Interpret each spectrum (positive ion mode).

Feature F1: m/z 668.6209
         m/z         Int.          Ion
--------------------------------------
     97.1008            5     C7H13+
    275.2725           13    C20H35+
    293.2826           19   C20H37O+
    310.3084          100  C20H40NO+
    337.2674            5
    341.3031           14  C21H41O3+
    359.3160            5  C21H43O4+
    615.4974           20
    633.4298            5
    633.5098            4
    633.5679            6
    650.4506            5
Assignment: Ion formula C41H82NO5+; adduct and structure open. Confidence 0.98. RT = 9.5 min

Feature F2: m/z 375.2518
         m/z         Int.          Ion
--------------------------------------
     43.0554            6      C3H7+
     67.0564            8
     69.0693           12      C5H9+
     79.0545           28      C6H7+
     81.0698           58      C6H9+
     95.0502            5     C6H7O+
     95.0867            9     C7H11+
    109.0626           15
    109.0981           15
    123.1160           69     C9H15+
    151.1109          100   C10H15O+
    195.1146            7
Assignment: Ion formula C23H35O4+; adduct and structure open. Confidence 0.98. RT = 9.6 min

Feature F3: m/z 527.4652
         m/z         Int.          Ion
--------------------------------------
     81.0706           11      C6H9+
     95.0823           14
     97.1049           14
    163.1468           12
    219.2094           28    C16H27+
    237.2241           56
    255.2319           22  C16H31O2+
    273.2455           15
    473.4194           15 C28H57O5+ (loss of C4H6)
    473.4363           25 C32H57O2+ (loss of 3 H2O)
    491.4370           16
    491.4589           36
    509.4558          100 C32H61O4+ (loss of H2O)
    509.4789           24
Assignment: Ion formula C32H63O5+; adduct and structure open. Confidence 0.91. RT = 9.7 min

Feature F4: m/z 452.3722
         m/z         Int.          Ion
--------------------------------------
     80.0495           75
     81.0699           12      C6H9+
     93.0714            6
    107.0883            7
    109.0987            7
    119.0807            7
    121.0642           21     C8H9O+
    133.0988           26
    134.0678           18
    161.0969           16   C11H13O+
    179.1063           41  C11H15O2+
    435.3481          100 C27H47O4+ (loss of NH3)
Assignment: Ion formula C27H50NO4+; adduct and structure open. Confidence 0.92. RT = 9.7 min

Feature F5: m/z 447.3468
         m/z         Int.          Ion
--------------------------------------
     57.0690           13      C4H9+
     71.0860           15     C5H11+
     85.1009           29     C6H13+
     99.1188            7
    133.0662           10     C9H9O+
    145.1042           16
    149.0223          100    C8H5O3+
    149.1315            7    C11H17+
    157.0915           11
    159.1200           14
    225.1643           11    C17H21+
    393.3344           24 C25H45O3+ (loss of C3H2O)
    393.3560           31
    411.3667           51
Assignment: C28H47O4+; most likely C28H46O4 as [M+H]+. No structure assigned. Confidence 0.90. RT = 9.9 min

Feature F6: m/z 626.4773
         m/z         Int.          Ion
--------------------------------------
    105.0730           19
    109.0999           17
    171.1180           22    C13H15+
    241.1954           27    C18H25+
    259.2042           49   C18H27O+
    311.2632           35
    333.2401          100  C21H33O3+
    337.2690           24
    573.4800           86
    573.5058           18
    591.4371           18 C39H59O4+ (loss of H2O + NH3)
    591.5093           32
    608.4789           35
    608.6044           35
Assignment: Ion formula C39H64NO5+; adduct and structure open. Confidence 0.94. RT = 9.9 min

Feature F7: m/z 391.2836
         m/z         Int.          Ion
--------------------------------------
    105.0720           13
    106.0735            7
    107.0501           12     C7H7O+
    108.0529            8
    133.0658           28     C9H9O+
    134.0699           14
    147.0818            7   C10H11O+
    148.0834           15
    149.0237          100    C8H5O3+
    163.0760           10  C10H11O2+
    174.0859            6
    181.0894            6
    182.0913            5
    374.1866           10
Assignment: C24H39O4+; most likely C24H38O4 as [M+H]+. No structure assigned. Likely class: Benzene and substituted derivatives. Confidence 0.91. RT = 10.0 min

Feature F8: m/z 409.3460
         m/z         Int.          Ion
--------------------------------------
     69.0716            9
     81.0712           11      C6H9+
     83.0865           10     C6H11+
     95.0864           17     C7H11+
    107.0861            7     C8H11+
    109.1009            9     C8H13+
    121.0651          100     C8H9O+
    135.1181           12    C10H15+
    147.0807           15   C10H11O+
    163.1483           11    C12H19+
    173.0973            9   C12H13O+
    177.1643           12    C13H21+
    311.2406            7
    409.3431           24  precursor
Assignment: C29H45O+; most likely C29H44O as [M+H]+. No structure assigned. Confidence 0.91. RT = 10.0 min.
Structure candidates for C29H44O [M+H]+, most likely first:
- C=C(C)C(CC)CCC(C)C1CCC2C3CCC4=CC(=O)C=CC4(C)C3CCC12C (in silico), p=0.14
- not listed, p=0.86

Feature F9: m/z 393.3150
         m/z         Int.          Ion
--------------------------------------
     69.0719            9
     83.0876            3
    109.1024            3     C8H13+
    183.1185            3    C14H15+
    197.1326            3 C15H17+ (loss of C13H24O)
    199.1106            3 C14H15O+ (loss of C14H26)
    209.1324            5 C16H17+ (loss of C12H24O)
    224.1556            4
    241.1597            3 C17H21O+ (loss of C11H20)
    253.1593           18 C18H21O+ (loss of C10H20)
    267.1761            5 C19H23O+ (loss of C9H18)
    268.1829           63
    269.1904            4 C19H25O+ (loss of C9H16)
    393.3163          100  precursor
Assignment: Ion formula C28H41O+; adduct and structure open. Confidence 0.95. RT = 10.0 min

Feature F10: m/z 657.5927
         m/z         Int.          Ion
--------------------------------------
    105.0704            8      C8H9+
    355.3013            5   C25H39O+
    358.3100           65  C24H40NO+
    375.3380           24 C24H43N2O+
    384.3270           46  C26H42NO+
    401.3529           31 C26H45N2O+
    639.5815          100 C42H75N2O2+ (loss of H2O)
    640.5911           10
    657.5927           21  precursor
Assignment: Best ion formula, uncertain: C42H77N2O3+. Likely class: Fatty Acyls. Confidence 0.85. RT = 10.1 min

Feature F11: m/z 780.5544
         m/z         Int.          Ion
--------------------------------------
    137.1362            2
    184.0720           35 C5H15NO4P+
    255.2338            3  C16H31O2+
    384.3318            7
    423.3690            2
    591.5330           10 C38H71O4+ (loss of C6H8NO4P)
    645.6279           21
    645.6528            4
    663.6560            5
    681.6428            6
    681.6582            3
    745.5953            3
    762.6596            4
    780.5491          100  precursor
Assignment: [M+H]+ of PC 36:5, C44H78NO8P (rule-based lipid annotation). Only the total of carbons and double bonds is known. RT = 10.1 min

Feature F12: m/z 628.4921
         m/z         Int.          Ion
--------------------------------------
     81.0726           16
    159.1146           17
    161.1310           14
    185.1303           23
    259.2161           21
    333.2529           19
    335.2608          100
    337.2752           80  C21H37O3+
    575.4976           41
    592.4891           18
    593.4521           55 C39H61O4+ (loss of H2O + NH3)
    593.5226           37
    611.4828           42
    628.4964           24  precursor
Assignment: Ion formula C39H66NO5+; adduct and structure open. Likely class: Glycerolipids. Confidence 0.99. RT = 10.1 min

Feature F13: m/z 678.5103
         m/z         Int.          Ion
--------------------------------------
     89.0574           15
     95.0850           19     C7H11+
    121.0657           14     C8H9O+
    147.1133           13
    201.1677           12
    359.2598           32  C23H35O3+
    397.3421          100
    397.3601           19
    615.4875           21
    642.5262           21
    643.5450           59
    660.5871           49
    661.5438           22
    678.5114           16  precursor
Assignment: Precursor ion composition C43H68NO5+; no structure assigned. RT = 10.1 min

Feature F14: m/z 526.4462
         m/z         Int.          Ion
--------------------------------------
     80.0502           31
     95.0855           16     C7H11+
     97.1013           12     C7H13+
    138.0923           13
    181.1528           15
    250.2534           34   C17H32N+
    255.2000           53
    283.2280           41  C17H31O3+
    311.2658           26
    491.3829           12
    491.4095          100 C31H55O4+ (loss of H2O + NH3)
    508.4290           24
    508.4550           16
    508.4920           16
Assignment: Precursor ion composition C31H60NO5+; no structure assigned. RT = 10.2 min

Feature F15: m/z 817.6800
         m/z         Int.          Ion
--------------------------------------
     83.0875           14
    121.0660            7     C8H9O+
    325.2495            9
    409.3469          100   C29H45O+
    817.6689           18
Assignment: Ion formula C58H89O2+; adduct and structure open. Confidence 0.93. RT = 10.2 min

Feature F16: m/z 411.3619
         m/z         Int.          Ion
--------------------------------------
     81.0708            5      C6H9+
     95.0862            6     C7H11+
    109.1010            6     C8H13+
    121.0645          100     C8H9O+
    135.0800            5    C9H11O+
    147.0804           11   C10H11O+
    161.0955            7   C11H13O+
    411.3596           11  precursor
Assignment: Ion formula C29H47O+; adduct and structure open. Confidence 1.00. RT = 10.3 min.
Structure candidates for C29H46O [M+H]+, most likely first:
- stigmast-1,4-dien-3-one, CCC(CCC(C)C1CCC2C3CCC4=CC(=O)C=CC4(C)C3CCC12C)C(C)C, p=0.23
- 5DFB5B8A-B23B-476A-A16D-E3081D5A7195, CCC(CCC(C)C1CCC2C3CCC4=CC=CC(=O)C4(C)C3CCC12C)C(C)C, p=0.04
- not listed, p=0.73

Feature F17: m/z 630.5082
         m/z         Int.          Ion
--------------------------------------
     81.0734            9
     95.0869           11     C7H11+
    243.2177            6
    259.2090            7
    261.2217            9   C18H29O+
    317.2418            8
    333.2582           10    C25H33+
    335.2587          100  C21H35O3+
    337.2736           22  C21H37O3+
    577.5176           15
    595.4769           41 C39H63O4+ (loss of H2O + NH3)
    612.5497            9
    612.5829            6
    613.4830           39 C39H65O5+ (loss of NH3)
Assignment: Head-group and chain ions give diacylglycerol: DG 18:3_18:3, C39H64O5, [M+NH4]+. RT = 10.4 min

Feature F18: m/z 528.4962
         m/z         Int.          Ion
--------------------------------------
     81.0714            5
     95.0874            5
    264.2678            8   C18H34N+
    266.2851           22   C18H36N+
    284.2901           15
    492.4619            5
    492.4801           11 C32H62NO2+ (loss of 2 H2O)
    493.4242           10
    510.4853          100 C32H64NO3+ (loss of H2O)
    511.4422            4
    528.4977           36  precursor
Assignment: C32H66NO4+; most likely C32H65NO4 as [M+H]+. No structure assigned. Likely class: Sphingolipids. Confidence 0.95. RT = 10.5 min

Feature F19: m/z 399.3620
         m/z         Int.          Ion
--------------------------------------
     79.0564            3
     81.0709            5      C6H9+
     95.0865            4     C7H11+
     97.0650           36     C6H9O+
    109.0651           43     C7H9O+
    123.0804            5    C8H11O+
    123.1169            3     C9H15+
    133.1019            2    C10H13+
    159.1151            2
    215.1790            2 C16H23+ (loss of C12H24O)
    241.1933            3 C18H25+ (loss of C10H22O)
    255.2082            3
    381.3551            7 C28H45+ (loss of H2O)
    399.3621          100  precursor
Assignment: Ion formula C28H47O+; adduct and structure open. Likely class: Steroids and steroid derivatives. Confidence 1.00. RT = 10.6 min

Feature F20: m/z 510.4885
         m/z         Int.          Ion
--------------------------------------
    105.0709            9      C8H9+
    107.0503           12     C7H7O+
    133.0651           15     C9H9O+
    163.0787           13
    208.2051           28   C14H26N+
    230.2420            9
    236.2357           41   C16H30N+
    252.2707           13   C17H34N+
    254.2469           24  C16H32NO+
    264.2668           84   C18H34N+
    282.2768           10
    474.4425           10
    492.4675          100
    510.4940           11  precursor
Assignment: Cer 32:1;O2, C32H63NO3, [M+H]+; ceramide by its class-specific fragments. RT = 10.8 min

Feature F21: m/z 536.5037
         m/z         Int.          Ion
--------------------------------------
    147.0663            6
    250.2542            9   C17H32N+
    256.2613            5
    262.2291           11
    262.2529           76   C18H32N+
    264.2680           12   C18H34N+
    265.0208            9
    281.0511           40
    282.0515            7
    416.0377            6
    500.4824           11 C34H62NO+ (loss of 2 H2O)
    503.1095           17
    504.0929            6
    518.4937          100 C34H64NO2+ (loss of H2O)
Assignment: C34H66NO3+; most likely C34H65NO3 as [M+H]+. No structure assigned. Likely class: Sphingolipids. Confidence 0.93. RT = 11.0 min

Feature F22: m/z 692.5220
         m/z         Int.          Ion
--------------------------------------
    123.1205            9
    145.0978            8
    152.0555            5  C4H10NO5+
    551.4955          100
    607.5629           54
Assignment: Ion formula C37H75NO8P+; adduct and structure open. Likely class: Glycerophospholipids. Confidence 0.99. RT = 11.2 min

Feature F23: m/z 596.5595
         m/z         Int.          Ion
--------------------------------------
    266.2844           11   C18H36N+
    284.2940           12  C18H38NO+
    339.2923            4  C21H39O3+
    560.5441           10 C37H70NO2+ (loss of 2 H2O)
    578.5482          100 C37H72NO3+ (loss of H2O)
    596.5623           29  precursor
Assignment: Ion formula C37H74NO4+; adduct and structure open. Likely class: Sphingolipids. Confidence 1.00. RT = 11.4 min

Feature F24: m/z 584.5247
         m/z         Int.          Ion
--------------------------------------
     81.0721            5
     83.0869            7     C6H11+
     97.1031            5
    311.2616           46
    313.2740           58  C19H37O3+
    325.2845            8
    409.3941            4
    548.5495            6
    549.4841          100 C35H65O4+ (loss of H2O + NH3)
    566.5420           14
    566.5612            6
Assignment: Ion formula C35H70NO5+; adduct and structure open. Likely class: Glycerolipids. Confidence 1.00. RT = 11.5 min

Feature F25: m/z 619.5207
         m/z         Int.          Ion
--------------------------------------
    332.2954           28  C22H38NO+
    339.2361            4
    374.3434           25  C25H44NO+
    381.2914            7 C25H37N2O+
    416.3877           55  C28H50NO+
    577.4627            3
    619.5251          100  precursor
Assignment: C41H67N2O2+; most likely C41H66N2O2 as [M+H]+. No structure assigned. Likely class: Benzene and substituted derivatives. Confidence 0.91. RT = 11.6 min.
Structure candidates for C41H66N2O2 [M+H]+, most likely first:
- CCCCCCCCCCCCCCCC(=O)N(C(=O)Nc1c(C(C)C)cccc1C(C)C)c1c(C(C)C)cccc1C(C)C (in silico), p=0.16
- not listed, p=0.84

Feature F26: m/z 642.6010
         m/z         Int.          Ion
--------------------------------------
    276.2301            3
    294.3128            8
    312.3257           29  C20H42NO+
    318.2794            3
    330.2995            4 C19H40NO3+
    360.3289            6
    563.4620            9
    606.5829           10 C39H76NO3+ (loss of 2 H2O)
    624.5887           74 C39H78NO4+ (loss of H2O)
    642.5975          100  precursor
Assignment: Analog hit: Cer 38:0;O2 | [M+H]+ | delta +46.0055 | +CH2O2. Ion C39H80NO5+, neutral C39H79NO5. The formula is firmer than the structure. RT = 11.7 min

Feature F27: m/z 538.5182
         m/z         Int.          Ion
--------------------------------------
    281.0472            5
    282.0468           10
    282.2783          100  C18H36NO+
    283.0409           12
    283.2822            4
    300.2889           35 C18H38NO2+
    328.9669            5
    521.5190            6
    538.5203           10  precursor
Assignment: C34H68NO3+; most likely C34H67NO3 as [M+H]+. No structure assigned. Likely class: Fatty Acyls. Confidence 0.95. RT = 11.7 min.
Structure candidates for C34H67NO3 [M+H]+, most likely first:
- 2-(hexadecanoylamino)ethyl hexadecanoate, CCCCCCCCCCCCCCCC(=O)NCCOC(=O)CCCCCCCCCCCCCCC, p=0.50
- CCCCCCCCCCCCCCCC(=O)NCCCCCCCCCCCCCCCCCC(=O)O (in silico), p=0.03
- not listed, p=0.47

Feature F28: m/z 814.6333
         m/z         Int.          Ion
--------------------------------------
    114.1275           18    C7H16N+
    184.0735          100 C5H15NO4P+
    384.3253           15  C26H42NO+
    401.3583           10
    470.4384           23  C32H56NO+
    537.4948            9
    632.5541           19
    634.5847            9
    665.5818            9
    751.6947           41
    751.7208           21
    769.7048           12
    796.6642           12
    797.6784            9
Assignment: Lipid: PC 38:2 (C46H88NO8P, [M+H]+). Sum composition; the individual chains are not resolved. RT = 11.9 min

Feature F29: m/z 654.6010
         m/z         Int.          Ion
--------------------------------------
    133.0682            6
    163.0744            6  C10H11O2+
    262.2516           13   C18H32N+
    280.2632           18  C18H34NO+
    618.5518            5
    618.5813           14 C40H76NO3+ (loss of 2 H2O)
    618.5931           10
    636.5944          100 C40H78NO4+ (loss of H2O)
    654.6016           84  precursor
Assignment: C40H80NO5+; most likely C40H79NO5 as [M+H]+. No structure assigned. Likely class: Sphingolipids. Confidence 0.95. RT = 12.3 min

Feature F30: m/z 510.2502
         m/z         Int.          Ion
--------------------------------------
    105.0722           49
    107.0493           71     C7H7O+
    121.0664           47
    133.0650           61     C9H9O+
    145.0663           61    C10H9O+
    147.0792           25   C10H11O+
    163.0762          100  C10H11O2+
    181.0881           27
    189.0891           21
    193.0907           18
    207.1006           22  C12H15O3+
    325.1512           25
    343.1559           31 C20H23O5+ (loss of C9H13NO2)
    510.2495           63  precursor
Assignment: Ion formula C29H36NO7+; adduct and structure open. Likely class: Benzene and substituted derivatives. Confidence 0.98. RT = 13.4 min

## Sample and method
Acquired on: TripleTOF 5600
Sample metadata: method: positive mode, TripleTOF 5600; run type: pooled QC
Title: Nitrogen deposition soil samples
